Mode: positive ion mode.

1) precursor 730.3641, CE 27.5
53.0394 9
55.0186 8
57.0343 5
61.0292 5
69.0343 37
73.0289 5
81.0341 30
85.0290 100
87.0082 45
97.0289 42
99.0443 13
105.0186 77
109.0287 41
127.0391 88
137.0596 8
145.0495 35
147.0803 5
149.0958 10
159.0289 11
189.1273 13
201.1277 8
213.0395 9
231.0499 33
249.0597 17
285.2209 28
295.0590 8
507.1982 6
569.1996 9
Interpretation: C35H56NO15+; most likely C35H52O15 as [M+NH4]+. No structure assigned. Class: Prenol lipids.
Assigned peaks: 285.2209 C20H29O+; 231.0499 C9H11O7+; 213.0395 C9H9O6+; 201.1277 C14H17O+; 189.1273 C13H17O+; 159.0289 C6H7O5+; 149.0958 C10H13O+; 147.0803 C10H11O+; 145.0495 C6H9O4+; 137.0596 C8H9O2+; 127.0391 C6H7O3+; 109.0287 C6H5O2+; 105.0186 C3H5O4+; 99.0443 C5H7O2+; 97.0289 C5H5O2+; 87.0082 C3H3O3+; 85.0290 C4H5O2+; 81.0341 C5H5O+; 73.0289 C3H5O2+; 69.0343 C4H5O+; 61.0292 C2H5O2+; 57.0343 C3H5O+; 55.0186 C3H3O+; 53.0394 C4H5+

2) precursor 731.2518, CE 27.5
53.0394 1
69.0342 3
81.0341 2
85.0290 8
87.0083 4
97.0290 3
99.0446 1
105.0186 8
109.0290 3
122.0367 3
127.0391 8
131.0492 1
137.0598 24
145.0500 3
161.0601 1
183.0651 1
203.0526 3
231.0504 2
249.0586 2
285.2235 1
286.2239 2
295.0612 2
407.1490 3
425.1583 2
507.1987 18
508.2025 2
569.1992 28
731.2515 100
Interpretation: C34H44NaO16+; most likely C34H44O16 as [M+Na]+. No structure assigned.
Assigned peaks: 731.2515 C34H44NaO16+ precursor; 569.1992 C28H34NaO11+; 507.1987 C27H32NaO8+; 425.1583 C22H26NaO7+; 407.1490 C24H23O6+; 295.0612 C17H11O5+; 249.0586 C7H14NaO8+; 231.0504 C9H11O7+; 203.0526 C6H12NaO6+; 183.0651 C9H11O4+; 161.0601 C10H9O2+; 145.0500 C6H9O4+; 137.0598 C8H9O2+; 131.0492 C9H7O+; 127.0391 C6H7O3+; 122.0367 C7H6O2+•; 109.0290 C6H5O2+; 105.0186 C3H5O4+; 99.0446 C5H7O2+; 97.0290 C5H5O2+; 87.0083 C3H3O3+; 85.0290 C4H5O2+; 81.0341 C5H5O+; 69.0342 C4H5O+; 53.0394 C4H5+

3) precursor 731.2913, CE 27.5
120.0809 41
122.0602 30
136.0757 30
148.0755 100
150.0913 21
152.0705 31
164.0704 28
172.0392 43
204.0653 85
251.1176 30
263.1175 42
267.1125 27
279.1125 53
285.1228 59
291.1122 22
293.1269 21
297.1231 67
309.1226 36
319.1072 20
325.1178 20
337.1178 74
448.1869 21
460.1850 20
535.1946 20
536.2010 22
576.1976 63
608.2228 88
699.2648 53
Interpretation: C38H43N4O11+; most likely C38H42N4O11 as [M+H]+. No structure assigned.
Candidates for C38H42N4O11 [M+H]+, with the chance of each: C=CC1=C(C)C(Cc2[nH]c(C3c4[nH]c(Cc5[nH]c(C=O)c(C)c5CCOC(=O)CC(=O)O)c(C)c4C(=O)C3C(=O)OC)c(CCC(=O)O)c2C)NC1=O (in silico): 0.07; C=CC1=C(C)C(Cc2[nH]c(C3c4[nH]c(Cc5[nH]c(C=O)c(C)c5CCOC(=O)CC(=O)OC)c(C)c4C(=O)C3C(=O)O)c(CCC(=O)O)c2C)NC1=O (in silico): 0.04; none of these: 0.89
Assigned peaks: 699.2648 C37H39N4O10+ loss of CH4O; 608.2228 C31H34N3O10+; 576.1976 C30H30N3O9+; 536.2010 C25H32N2O11+•; 535.1946 C25H31N2O11+; 460.1850 C23H28N2O8+•; 448.1869 C25H26N3O5+; 337.1178 C19H17N2O4+; 325.1178 C18H17N2O4+; 319.1072 C19H15N2O3+; 297.1231 C17H17N2O3+; 293.1269 C15H19NO5+•; 291.1122 C18H15N2O2+; 285.1228 C16H17N2O3+; 279.1125 C17H15N2O2+; 267.1125 C16H15N2O2+; 263.1175 C17H15N2O+; 251.1176 C16H15N2O+; 204.0653 C11H10NO3+; 172.0392 C10H6NO2+; 164.0704 C9H10NO2+; 152.0705 C8H10NO2+; 150.0913 C9H12NO+; 148.0755 C9H10NO+; 136.0757 C8H10NO+; 122.0602 C7H8NO+; 120.0809 C8H10N+

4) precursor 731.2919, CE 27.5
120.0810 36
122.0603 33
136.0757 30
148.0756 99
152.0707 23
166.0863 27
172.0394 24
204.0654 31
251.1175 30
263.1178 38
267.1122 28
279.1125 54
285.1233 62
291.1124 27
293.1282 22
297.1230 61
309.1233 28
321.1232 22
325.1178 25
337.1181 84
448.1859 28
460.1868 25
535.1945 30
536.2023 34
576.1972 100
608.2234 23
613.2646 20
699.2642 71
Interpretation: C38H43N4O11+; most likely C38H42N4O11 as [M+H]+. No structure assigned.
Candidates for C38H42N4O11 [M+H]+, with the chance of each: C=CC1=C(C)C(Cc2[nH]c(C3c4[nH]c(Cc5[nH]c(C=O)c(C)c5CCOC(=O)CC(=O)O)c(C)c4C(=O)C3C(=O)OC)c(CCC(=O)O)c2C)NC1=O (in silico): 0.07; C=CC1=C(C)C(Cc2[nH]c(C3c4[nH]c(Cc5[nH]c(C=O)c(C)c5CCOC(=O)CC(=O)OC)c(C)c4C(=O)C3C(=O)O)c(CCC(=O)O)c2C)NC1=O (in silico): 0.04; none of these: 0.89
Assigned peaks: 608.2234 C31H34N3O10+; 576.1972 C30H30N3O9+; 536.2023 C28H30N3O8+; 535.1945 C25H31N2O11+; 460.1868 C26H26N3O5+; 448.1859 C25H26N3O5+; 337.1181 C19H17N2O4+; 325.1178 C18H17N2O4+; 321.1232 C19H17N2O3+; 309.1233 C18H17N2O3+; 297.1230 C17H17N2O3+; 293.1282 C18H17N2O2+; 291.1124 C18H15N2O2+; 285.1233 C16H17N2O3+; 279.1125 C17H15N2O2+; 267.1122 C16H15N2O2+; 263.1178 C17H15N2O+; 251.1175 C16H15N2O+; 204.0654 C11H10NO3+; 172.0394 C10H6NO2+; 166.0863 C9H12NO2+; 152.0707 C8H10NO2+; 148.0756 C9H10NO+; 136.0757 C8H10NO+; 122.0603 C7H8NO+; 120.0810 C8H10N+

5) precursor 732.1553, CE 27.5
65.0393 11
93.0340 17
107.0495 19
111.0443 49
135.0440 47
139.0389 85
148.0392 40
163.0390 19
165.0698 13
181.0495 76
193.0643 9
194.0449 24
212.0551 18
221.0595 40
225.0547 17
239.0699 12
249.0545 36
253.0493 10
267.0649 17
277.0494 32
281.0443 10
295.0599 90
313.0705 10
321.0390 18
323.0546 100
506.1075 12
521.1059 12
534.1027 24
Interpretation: C36H30NO16+; most likely C36H29NO16 as [M+H]+. No structure assigned.
Assigned peaks: 534.1027 C27H20NO11+; 506.1075 C26H20NO10+; 323.0546 C18H11O6+; 313.0705 C17H13O6+; 295.0599 C17H11O5+; 281.0443 C16H9O5+; 277.0494 C17H9O4+; 267.0649 C16H11O4+; 253.0493 C15H9O4+; 249.0545 C16H9O3+; 239.0699 C15H11O3+; 225.0547 C14H9O3+; 221.0595 C15H9O2+; 212.0551 C9H10NO5+; 194.0449 C9H8NO4+; 193.0643 C14H9O+; 181.0495 C9H9O4+; 165.0698 C13H9+; 163.0390 C9H7O3+; 148.0392 C8H6NO2+; 139.0389 C7H7O3+; 135.0440 C8H7O2+; 111.0443 C6H7O2+; 107.0495 C7H7O+; 93.0340 C6H5O+; 65.0393 C5H5+
